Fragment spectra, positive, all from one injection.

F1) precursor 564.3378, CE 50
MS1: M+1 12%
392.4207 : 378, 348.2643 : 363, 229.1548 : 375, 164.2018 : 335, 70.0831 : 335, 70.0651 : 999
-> No confident match or formula. Eluted at 3.4 min.

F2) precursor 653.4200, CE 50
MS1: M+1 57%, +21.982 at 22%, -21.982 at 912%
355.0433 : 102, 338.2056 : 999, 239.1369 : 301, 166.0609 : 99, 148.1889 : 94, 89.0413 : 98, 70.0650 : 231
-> Ion formula C30H58N6NaO8+; adduct and structure open. Estimated probability 0.98. Eluted at 3.4 min.
Fragment ions: m/z 70.0650 C4H8N+; m/z 166.0609 C7H8N3O2+; m/z 239.1369 C10H20N2NaO3+

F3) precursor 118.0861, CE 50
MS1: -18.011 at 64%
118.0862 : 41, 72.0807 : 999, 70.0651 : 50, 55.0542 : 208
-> Ion formula C5H12NO2+; adduct and structure open. Likely class: Carboxylic acids and derivatives. Possibly formed in the source. Estimated probability 1.00. Eluted at 3.5 min.
Fragment ions: m/z 55.0542 C4H7+; m/z 70.0651 C4H8N+; m/z 72.0807 C4H10N+; m/z 118.0862 C5H12NO2+ (precursor)

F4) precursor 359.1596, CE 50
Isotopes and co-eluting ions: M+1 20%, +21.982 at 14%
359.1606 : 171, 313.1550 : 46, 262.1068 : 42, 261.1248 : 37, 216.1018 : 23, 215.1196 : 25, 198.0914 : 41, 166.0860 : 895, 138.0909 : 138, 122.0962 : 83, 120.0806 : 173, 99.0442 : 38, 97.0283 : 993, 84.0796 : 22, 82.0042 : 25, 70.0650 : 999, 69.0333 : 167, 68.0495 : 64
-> Likely formula C19H22N2O5 ([M+H]+, ion C19H23N2O5+). Likely class: Carboxylic acids and derivatives. Estimated probability 0.96. Eluted at 3.5 min.
Fragment ions: m/z 68.0495 C4H6N+; m/z 69.0333 C4H5O+; m/z 70.0650 C4H8N+; m/z 97.0283 C5H5O2+; m/z 120.0806 C8H10N+; m/z 122.0962 C8H12N+; m/z 138.0909 C8H12NO+; m/z 166.0860 C9H12NO2+; m/z 198.0914 C13H12NO+; m/z 262.1068 C14H16NO4+; m/z 313.1550 C18H21N2O3+; m/z 359.1606 C19H23N2O5+ (precursor)

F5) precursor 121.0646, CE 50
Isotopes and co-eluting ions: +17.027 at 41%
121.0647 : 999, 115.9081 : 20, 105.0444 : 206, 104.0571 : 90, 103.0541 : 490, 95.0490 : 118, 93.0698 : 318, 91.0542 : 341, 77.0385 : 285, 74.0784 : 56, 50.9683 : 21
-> Ion formula C8H9O+; adduct and structure open. Possibly formed in the source. Estimated probability 1.00. Eluted at 3.6 min.
Fragment ions: m/z 77.0385 C6H5+; m/z 91.0542 C7H7+; m/z 93.0698 C7H9+; m/z 95.0490 C6H7O+; m/z 103.0541 C8H7+; m/z 121.0647 C8H9O+ (precursor)

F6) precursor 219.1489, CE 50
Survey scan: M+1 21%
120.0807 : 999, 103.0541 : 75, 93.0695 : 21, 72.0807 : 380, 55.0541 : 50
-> Ion formula C13H19N2O+; adduct and structure open. Estimated probability 1.00. Eluted at 3.6 min.
Fragment ions: m/z 55.0541 C4H7+; m/z 72.0807 C4H10N+; m/z 103.0541 C8H7+; m/z 120.0807 C8H10N+

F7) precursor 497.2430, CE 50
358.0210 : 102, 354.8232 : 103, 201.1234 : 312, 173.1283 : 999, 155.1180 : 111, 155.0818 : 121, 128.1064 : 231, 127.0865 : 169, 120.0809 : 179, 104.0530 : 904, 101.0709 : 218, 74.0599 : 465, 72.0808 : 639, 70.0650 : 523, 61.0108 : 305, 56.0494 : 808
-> Likely formula C23H36N4O6S ([M+H]+, ion C23H37N4O6S+). Estimated probability 1.00. Eluted at 3.6 min.
Fragment ions: m/z 56.0494 C3H6N+; m/z 61.0108 C2H5S+; m/z 70.0650 C4H8N+; m/z 72.0808 C4H10N+; m/z 74.0599 C3H8NO+; m/z 101.0709 C4H9N2O+; m/z 104.0530 C4H10NS+; m/z 120.0809 C8H10N+; m/z 127.0865 C6H11N2O+; m/z 128.1064 C7H14NO+; m/z 155.0818 C7H11N2O2+; m/z 155.1180 C8H15N2O+; m/z 173.1283 C8H17N2O2+; m/z 201.1234 C9H17N2O3+
Ranked candidates for C23H36N4O6S [M+H]+: CSCCC(NC(=O)C(NC(=O)C(N)C(C)O)C(C)C)C(=O)NC(Cc1ccccc1)C(=O)O (in silico), p=0.16; none of these, p=0.84

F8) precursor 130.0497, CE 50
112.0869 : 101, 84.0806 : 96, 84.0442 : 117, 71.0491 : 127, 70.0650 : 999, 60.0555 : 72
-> Ion formula C5H8NO3+; adduct and structure open. Likely class: Carboxylic acids and derivatives. Estimated probability 1.00. Eluted at 3.7 min.
Fragment ions: m/z 71.0491 C4H7O+; m/z 84.0442 C4H6NO+
Ranked candidates: Pyroglutamic acid, O=C1CCC(C(=O)O)N1 as [M+H]+, p=0.37; glutamic acid, NC(CCC(=O)O)C(=O)O as [M+H-H2O]+, p=0.09; 4-Oxoproline, O=C1CNC(C(=O)O)C1 as [M+H]+, p=0.04; none of these, p=0.50

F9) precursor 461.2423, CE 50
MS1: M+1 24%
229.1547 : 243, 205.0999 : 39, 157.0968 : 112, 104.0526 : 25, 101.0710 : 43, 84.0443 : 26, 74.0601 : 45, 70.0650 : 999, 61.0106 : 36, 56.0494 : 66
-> Ion formula C20H37N4O6S+; adduct and structure open. Likely class: Carboxylic acids and derivatives. Estimated probability 1.00. Eluted at 3.8 min.
Fragment ions: m/z 56.0494 C3H6N+; m/z 70.0650 C4H8N+; m/z 74.0601 C3H8NO+; m/z 101.0710 C4H9N2O+; m/z 157.0968 C7H13N2O2+; m/z 229.1547 C11H21N2O3+

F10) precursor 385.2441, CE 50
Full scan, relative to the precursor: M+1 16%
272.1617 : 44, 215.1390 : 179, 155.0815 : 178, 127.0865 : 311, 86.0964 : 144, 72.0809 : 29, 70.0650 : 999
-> Likely formula C18H32N4O5 ([M+H]+, ion C18H33N4O5+). Likely class: Polypeptides. Estimated probability 0.96. Eluted at 3.8 min.
Fragment ions: m/z 70.0650 C4H8N+; m/z 86.0964 C5H12N+; m/z 127.0865 C6H11N2O+; m/z 155.0815 C7H11N2O2+; m/z 215.1390 C10H19N2O3+
Ranked candidates for C18H32N4O5 [M+H]+: CC(C)CC(N)C(=O)NCC(=O)N1CCCC1C(=O)NC(C(=O)O)C(C)C (in silico), p=0.11; CCC(C)C(N)C(=O)NCC(=O)N1CCCC1C(=O)NC(C(=O)O)C(C)C (in silico), p=0.09; none of these, p=0.80

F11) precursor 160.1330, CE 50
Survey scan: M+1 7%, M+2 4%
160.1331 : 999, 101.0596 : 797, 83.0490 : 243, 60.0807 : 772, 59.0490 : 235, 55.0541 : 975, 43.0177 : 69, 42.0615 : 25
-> Ion formula C8H18NO2+; adduct and structure open. Estimated probability 1.00. Eluted at 3.9 min.
Fragment ions: m/z 43.0177 C2H3O+; m/z 55.0541 C4H7+; m/z 59.0490 C3H7O+; m/z 60.0807 C3H10N+; m/z 83.0490 C5H7O+; m/z 101.0596 C5H9O2+; m/z 160.1331 C8H18NO2+ (precursor)

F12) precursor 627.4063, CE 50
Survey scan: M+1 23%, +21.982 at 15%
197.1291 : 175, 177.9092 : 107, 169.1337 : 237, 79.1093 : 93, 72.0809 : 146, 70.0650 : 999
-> Ion formula C30H55N6O8+; adduct and structure open. Estimated probability 0.99. Eluted at 3.9 min.
Fragment ions: m/z 70.0650 C4H8N+; m/z 72.0809 C4H10N+; m/z 169.1337 C9H17N2O+; m/z 197.1291 C10H17N2O2+
Ranked candidates for C15H27N3O4 [2M+H]+: Pro-Val-Val, CC(C)C(NC(=O)C(NC(=O)C1CCCN1)C(C)C)C(=O)O, p=0.30; none of these, p=0.70

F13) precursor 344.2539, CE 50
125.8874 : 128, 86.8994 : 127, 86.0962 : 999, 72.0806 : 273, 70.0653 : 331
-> Ion formula C17H34N3O4+; adduct and structure open. Estimated probability 0.98. Eluted at 3.9 min.
Fragment ions: m/z 70.0653 C4H8N+; m/z 72.0806 C4H10N+; m/z 86.0962 C5H12N+
Ranked candidates for C17H33N3O4 [M+H]+: Ile-Val-Ile, CCC(C)C(N)C(=O)NC(C(=O)NC(C(=O)O)C(C)CC)C(C)C, p=0.15; Ile-Ile-Val, CCC(C)C(N)C(=O)NC(C(=O)NC(C(=O)O)C(C)C)C(C)CC, p=0.07; Leu-Ile-Val, CCC(C)C(NC(=O)C(N)CC(C)C)C(=O)NC(C(=O)O)C(C)C, p=0.07; none of these, p=0.71

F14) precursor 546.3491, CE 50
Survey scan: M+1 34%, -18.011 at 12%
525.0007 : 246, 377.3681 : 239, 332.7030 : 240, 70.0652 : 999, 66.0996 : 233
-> Unknown. Eluted at 4.1 min.

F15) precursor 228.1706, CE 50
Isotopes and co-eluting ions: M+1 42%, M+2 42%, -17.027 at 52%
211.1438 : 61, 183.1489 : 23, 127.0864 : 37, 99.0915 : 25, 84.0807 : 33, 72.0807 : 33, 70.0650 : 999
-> No annotation. Eluted at 4.2 min.

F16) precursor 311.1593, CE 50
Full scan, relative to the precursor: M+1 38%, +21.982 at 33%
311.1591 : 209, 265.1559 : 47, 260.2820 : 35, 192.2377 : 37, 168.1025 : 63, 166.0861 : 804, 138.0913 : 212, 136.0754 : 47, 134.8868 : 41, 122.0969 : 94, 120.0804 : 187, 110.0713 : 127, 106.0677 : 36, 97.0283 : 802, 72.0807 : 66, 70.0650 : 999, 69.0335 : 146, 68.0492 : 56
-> Ion formula C15H23N2O5+; adduct and structure open. Estimated probability 0.97. Eluted at 4.2 min.
Fragment ions: m/z 68.0492 C4H6N+; m/z 69.0335 C4H5O+; m/z 70.0650 C4H8N+; m/z 72.0807 C4H10N+; m/z 97.0283 C5H5O2+; m/z 120.0804 C8H10N+; m/z 122.0969 C8H12N+; m/z 136.0754 C8H10NO+; m/z 138.0913 C8H12NO+; m/z 166.0861 C9H12NO2+; m/z 168.1025 C9H14NO2+; m/z 311.1591 C15H23N2O5+ (precursor)

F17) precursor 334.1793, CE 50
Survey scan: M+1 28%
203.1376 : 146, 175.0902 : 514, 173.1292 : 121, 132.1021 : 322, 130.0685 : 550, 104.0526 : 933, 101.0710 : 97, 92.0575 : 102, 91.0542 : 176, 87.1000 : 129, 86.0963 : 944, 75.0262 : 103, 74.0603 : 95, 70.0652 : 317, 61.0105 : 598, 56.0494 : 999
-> Likely formula C14H27N3O4S ([M+H]+, ion C14H28N3O4S+). Likely class: Carboxylic acids and derivatives. Estimated probability 0.99. Eluted at 4.4 min.
Fragment ions: m/z 56.0494 C3H6N+; m/z 61.0105 C2H5S+; m/z 70.0652 C4H8N+; m/z 74.0603 C3H8NO+; m/z 75.0262 C3H7S+; m/z 86.0963 C5H12N+; m/z 91.0542 C7H7+; m/z 101.0710 C4H9N2O+; m/z 104.0526 C4H10NS+; m/z 130.0685 C6H12NS+; m/z 132.1021 C6H14NO2+; m/z 173.1292 C8H17N2O2+; m/z 175.0902 C7H15N2OS+

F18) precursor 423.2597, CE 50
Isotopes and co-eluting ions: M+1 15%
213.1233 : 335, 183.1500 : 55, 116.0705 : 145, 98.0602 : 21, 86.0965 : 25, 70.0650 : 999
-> Likely formula C21H34N4O5 ([M+H]+, ion C21H35N4O5+). Likely class: Polypeptides. Estimated probability 0.99. Eluted at 4.4 min.
Fragment ions: m/z 70.0650 C4H8N+; m/z 116.0705 C5H10NO2+; m/z 213.1233 C10H17N2O3+
Ranked candidates for C21H34N4O5 [M+H]+: CC(C)CC(NC(=O)C1CCCN1)C(=O)N1CCCC1C(=O)N1CCCC1C(=O)O (in silico), p=0.07; CCC(C)C(NC(=O)C1CCCN1)C(=O)N1CCCC1C(=O)N1CCCC1C(=O)O (in silico), p=0.06; none of these, p=0.87

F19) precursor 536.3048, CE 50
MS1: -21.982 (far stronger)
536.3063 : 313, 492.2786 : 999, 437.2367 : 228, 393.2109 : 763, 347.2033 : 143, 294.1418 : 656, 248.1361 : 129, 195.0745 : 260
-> Likely formula C24H43N5O7 ([M+Na]+, ion C24H43N5NaO7+). Likely class: Polypeptides. Estimated probability 0.95. Eluted at 4.4 min.
Fragment ions: m/z 195.0745 C7H12N2NaO3+; m/z 248.1361 C11H19N3NaO2+; m/z 294.1418 C12H21N3NaO4+; m/z 347.2033 C15H32NaO7+; m/z 393.2109 C17H30N4NaO5+; m/z 437.2367 C19H34N4NaO6+; m/z 492.2786 C22H39N5NaO6+; m/z 536.3063 C24H43N5NaO7+ (precursor)
Ranked candidates for C24H43N5O7 [M+Na]+: CC(C)C(N)C(=O)N1CCCC1C(=O)NC(C(=O)NC(C(=O)NC(C(=O)O)C(C)C)C(C)C)C(C)O (in silico), p=0.08; CC(C)C(NC(=O)C(NC(=O)C(NC(=O)C(NC(=O)C1CCCN1)C(C)O)C(C)C)C(C)C)C(=O)O (in silico), p=0.08; none of these, p=0.84

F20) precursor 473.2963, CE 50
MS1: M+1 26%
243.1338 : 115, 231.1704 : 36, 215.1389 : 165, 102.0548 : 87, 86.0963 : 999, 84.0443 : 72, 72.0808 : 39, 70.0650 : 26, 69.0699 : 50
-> Ion formula C22H41N4O7+; adduct and structure open. Estimated probability 1.00. Eluted at 4.5 min.
Fragment ions: m/z 69.0699 C5H9+; m/z 84.0443 C4H6NO+; m/z 86.0963 C5H12N+; m/z 102.0548 C4H8NO2+; m/z 215.1389 C10H19N2O3+; m/z 243.1338 C11H19N2O4+

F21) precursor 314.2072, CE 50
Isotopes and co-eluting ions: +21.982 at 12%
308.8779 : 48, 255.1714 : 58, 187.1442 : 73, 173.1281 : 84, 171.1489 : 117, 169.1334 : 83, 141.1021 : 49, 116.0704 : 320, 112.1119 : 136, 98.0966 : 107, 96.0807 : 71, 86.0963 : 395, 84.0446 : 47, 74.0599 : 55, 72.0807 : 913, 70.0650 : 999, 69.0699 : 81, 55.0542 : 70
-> Likely formula C15H27N3O4 ([M+H]+, ion C15H28N3O4+). Likely class: Carboxylic acids and derivatives. Estimated probability 0.99. Eluted at 4.6 min.
Fragment ions: m/z 55.0542 C4H7+; m/z 69.0699 C5H9+; m/z 70.0650 C4H8N+; m/z 72.0807 C4H10N+; m/z 74.0599 C3H8NO+; m/z 84.0446 C4H6NO+; m/z 86.0963 C5H12N+; m/z 96.0807 C6H10N+; m/z 98.0966 C6H12N+; m/z 112.1119 C7H14N+; m/z 116.0704 C5H10NO2+; m/z 141.1021 C7H13N2O+; m/z 169.1334 C9H17N2O+; m/z 171.1489 C9H19N2O+; m/z 173.1281 C8H17N2O2+; m/z 187.1442 C9H19N2O2+
Ranked candidates for C15H27N3O4 [M+H]+: Val-Val-Pro, CC(C)C(N)C(=O)NC(C(=O)N1CCCC1C(=O)O)C(C)C, p=0.45; none of these, p=0.55

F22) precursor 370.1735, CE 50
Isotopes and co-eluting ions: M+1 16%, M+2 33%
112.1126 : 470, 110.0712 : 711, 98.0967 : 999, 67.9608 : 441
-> Likely formula C15H29N3O5 ([M+K]+, ion C15H29KN3O5+). Likely class: Carboxylic acids and derivatives. This ion alone may not settle the call. Estimated probability 0.92. Eluted at 4.6 min.
Fragment ions: m/z 98.0967 C6H12N+; m/z 110.0712 C5H8N3+; m/z 112.1126 C7H14N+

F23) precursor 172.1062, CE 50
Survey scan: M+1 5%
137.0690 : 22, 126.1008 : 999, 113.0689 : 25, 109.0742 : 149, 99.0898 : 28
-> Not annotated. Eluted at 4.6 min.

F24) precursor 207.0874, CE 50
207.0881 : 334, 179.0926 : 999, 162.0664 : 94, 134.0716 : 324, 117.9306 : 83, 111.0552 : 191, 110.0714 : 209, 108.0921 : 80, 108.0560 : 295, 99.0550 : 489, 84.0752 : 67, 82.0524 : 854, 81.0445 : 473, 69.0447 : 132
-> Ion formula C9H11N4O2+; adduct and structure open. Estimated probability 0.99. Eluted at 4.6 min.
Fragment ions: m/z 69.0447 C3H5N2+; m/z 81.0445 C4H5N2+; m/z 99.0550 C4H7N2O+; m/z 108.0560 C5H6N3+; m/z 110.0714 C5H8N3+; m/z 111.0552 C5H7N2O+; m/z 134.0716 C7H8N3+; m/z 162.0664 C8H8N3O+; m/z 179.0926 C8H11N4O+; m/z 207.0881 C9H11N4O2+ (precursor)

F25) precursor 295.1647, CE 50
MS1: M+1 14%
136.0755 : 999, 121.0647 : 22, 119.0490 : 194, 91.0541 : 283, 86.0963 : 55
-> Ion formula C15H23N2O4+; adduct and structure open. Likely class: Carboxylic acids and derivatives. Estimated probability 1.00. Eluted at 4.6 min.
Fragment ions: m/z 86.0963 C5H12N+; m/z 91.0541 C7H7+; m/z 119.0490 C8H7O+; m/z 136.0755 C8H10NO+

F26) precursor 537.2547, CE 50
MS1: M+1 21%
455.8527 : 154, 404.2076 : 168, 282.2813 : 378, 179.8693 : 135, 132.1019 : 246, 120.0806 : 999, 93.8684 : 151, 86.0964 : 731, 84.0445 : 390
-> Likely formula C25H36N4O9 ([M+H]+, ion C25H37N4O9+). Likely class: Polypeptides. Estimated probability 0.93. Eluted at 4.7 min.
Fragment ions: m/z 84.0445 C4H6NO+; m/z 86.0964 C5H12N+; m/z 120.0806 C8H10N+; m/z 132.1019 C6H14NO2+
Ranked candidates for C25H36N4O9 [M+H]+: CCC(C)C(NC(=O)C(CCC(=O)O)NC(=O)C(CCC(=O)O)NC(=O)C(N)Cc1ccccc1)C(=O)O, p=0.17; none of these, p=0.83

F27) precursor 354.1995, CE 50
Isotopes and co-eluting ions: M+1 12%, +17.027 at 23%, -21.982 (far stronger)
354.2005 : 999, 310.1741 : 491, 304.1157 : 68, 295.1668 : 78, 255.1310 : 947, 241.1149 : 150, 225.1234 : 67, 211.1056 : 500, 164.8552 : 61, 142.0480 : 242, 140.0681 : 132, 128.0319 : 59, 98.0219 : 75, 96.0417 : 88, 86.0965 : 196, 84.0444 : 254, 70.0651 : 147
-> Likely formula C15H29N3O5 ([M+Na]+, ion C15H29N3NaO5+). Estimated probability 0.99. Eluted at 4.7 min.
Fragment ions: m/z 70.0651 C4H8N+; m/z 84.0444 C4H6NO+; m/z 86.0965 C5H12N+; m/z 96.0417 C3H7NNaO+; m/z 98.0219 C2H5NNaO2+; m/z 128.0319 C3H7NNaO3+; m/z 140.0681 C5H11NNaO2+; m/z 142.0480 C4H9NNaO3+; m/z 211.1056 C8H16N2NaO3+; m/z 225.1234 C11H17N2O3+; m/z 241.1149 C9H18N2NaO4+; m/z 255.1310 C10H20N2NaO4+; m/z 310.1741 C13H25N3NaO4+; m/z 354.2005 C15H29N3NaO5+ (precursor)

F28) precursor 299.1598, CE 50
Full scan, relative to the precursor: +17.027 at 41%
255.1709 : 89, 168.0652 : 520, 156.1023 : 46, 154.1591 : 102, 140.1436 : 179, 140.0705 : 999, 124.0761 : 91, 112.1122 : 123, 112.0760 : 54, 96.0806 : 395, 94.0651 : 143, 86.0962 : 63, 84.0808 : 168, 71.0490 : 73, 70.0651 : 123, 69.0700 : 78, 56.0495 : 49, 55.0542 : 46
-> Likely formula C14H22N2O5 ([M+H]+, ion C14H23N2O5+). Estimated probability 0.73. Eluted at 4.7 min.
Fragment ions: m/z 55.0542 C4H7+; m/z 56.0495 C3H6N+; m/z 69.0700 C5H9+; m/z 70.0651 C4H8N+; m/z 71.0490 C4H7O+; m/z 84.0808 C5H10N+; m/z 86.0962 C5H12N+; m/z 94.0651 C6H8N+; m/z 96.0806 C6H10N+; m/z 112.0760 C6H10NO+; m/z 112.1122 C7H14N+; m/z 124.0761 C7H10NO+; m/z 140.0705 C7H10NO2+; m/z 140.1436 C9H18N+; m/z 154.1591 C10H20N+; m/z 156.1023 C8H14NO2+; m/z 168.0652 C8H10NO3+; m/z 255.1709 C13H23N2O3+

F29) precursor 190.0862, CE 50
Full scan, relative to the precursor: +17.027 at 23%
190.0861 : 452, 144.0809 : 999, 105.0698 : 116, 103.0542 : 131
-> Likely formula C11H11NO2 ([M+H]+, ion C11H12NO2+). Estimated probability 0.92. Eluted at 4.7 min.
Fragment ions: m/z 103.0542 C8H7+; m/z 105.0698 C8H9+; m/z 144.0809 C10H10N+; m/z 190.0861 C11H12NO2+ (precursor)

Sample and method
Organism: Escherichia coli
Instrument: Thermo Orbitrap Exploris 240
Sample: material: culture supernatant; strain: clinical isolate; treatment: untreated growth control; time: 0 h
Study: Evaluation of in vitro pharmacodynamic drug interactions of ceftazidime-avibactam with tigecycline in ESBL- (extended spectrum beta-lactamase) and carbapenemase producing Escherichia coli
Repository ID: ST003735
